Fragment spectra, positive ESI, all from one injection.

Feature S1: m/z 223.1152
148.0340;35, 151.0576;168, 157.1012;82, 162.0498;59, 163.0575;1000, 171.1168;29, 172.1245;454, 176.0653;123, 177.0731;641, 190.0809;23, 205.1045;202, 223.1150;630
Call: Composition C13H19OS+; not identified further. Likely class: Thiophenols. Confidence 1.00. tR 8.0 min.
Peaks:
  223.1150 C13H19OS+ precursor
  205.1045 C13H17S+ loss of H2O
  177.0731 C11H13S+ loss of C2H6O
  176.0653 C11H12S+•
  172.1245 C13H16+•
  163.0575 C10H11S+ loss of C3H8O
  157.1012 C12H13+ loss of CH6OS
  151.0576 C9H11S+ loss of C4H8O

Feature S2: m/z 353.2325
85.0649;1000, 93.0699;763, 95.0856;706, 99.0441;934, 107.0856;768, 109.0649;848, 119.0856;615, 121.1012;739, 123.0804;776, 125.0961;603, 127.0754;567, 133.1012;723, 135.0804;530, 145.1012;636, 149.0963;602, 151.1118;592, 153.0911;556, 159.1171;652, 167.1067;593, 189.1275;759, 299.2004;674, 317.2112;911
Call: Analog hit: FA 18:2;O3 | [M+H-H2O]+ | delta +42.0106 | +C2H2O. 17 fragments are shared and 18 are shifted. Ion formula C20H33O5+. Treat the relationship as a lead only. tR 8.0 min.
Peaks:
  317.2112 C20H29O3+ loss of 2 H2O
  299.2004 C20H27O2+ loss of 3 H2O
  189.1275 C13H17O+
  159.1171 C12H15+
  153.0911 C9H13O2+
  151.1118 C10H15O+
  119.0856 C9H11+
  109.0649 C7H9O+
  107.0856 C8H11+
  95.0856 C7H11+
  93.0699 C7H9+

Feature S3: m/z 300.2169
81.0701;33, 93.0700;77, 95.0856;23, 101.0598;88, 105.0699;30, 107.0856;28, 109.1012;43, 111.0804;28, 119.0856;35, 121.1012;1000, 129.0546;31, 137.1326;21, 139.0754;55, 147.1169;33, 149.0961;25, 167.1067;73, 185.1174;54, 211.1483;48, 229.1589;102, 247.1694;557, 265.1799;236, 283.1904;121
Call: C16H30NO4+; most likely C16H26O4 as [M+NH4]+. No structure assigned. Confidence 0.99. tR 8.0 min.
Peaks:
  283.1904 C16H27O4+ loss of NH3
  265.1799 C16H25O3+ loss of H2O + NH3
  247.1694 C16H23O2+ loss of 2 H2O + NH3
  229.1589 C16H21O+ loss of H9NO3
  211.1483 C16H19+ loss of H11NO4
  185.1174 C10H17O3+
  139.0754 C8H11O2+
  109.1012 C8H13+
  101.0598 C5H9O2+
  93.0700 C7H9+

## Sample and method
Source given for the study: environmental samples
Mass spectrometer: Q Exactive
Study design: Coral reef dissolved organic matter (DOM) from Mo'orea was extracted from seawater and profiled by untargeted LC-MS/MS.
Setting: coral reef, Mo'orea
Method: Q Exactive LC-MS/MS, PPL extract
Material: seawater DOM (PPL extract)
Title: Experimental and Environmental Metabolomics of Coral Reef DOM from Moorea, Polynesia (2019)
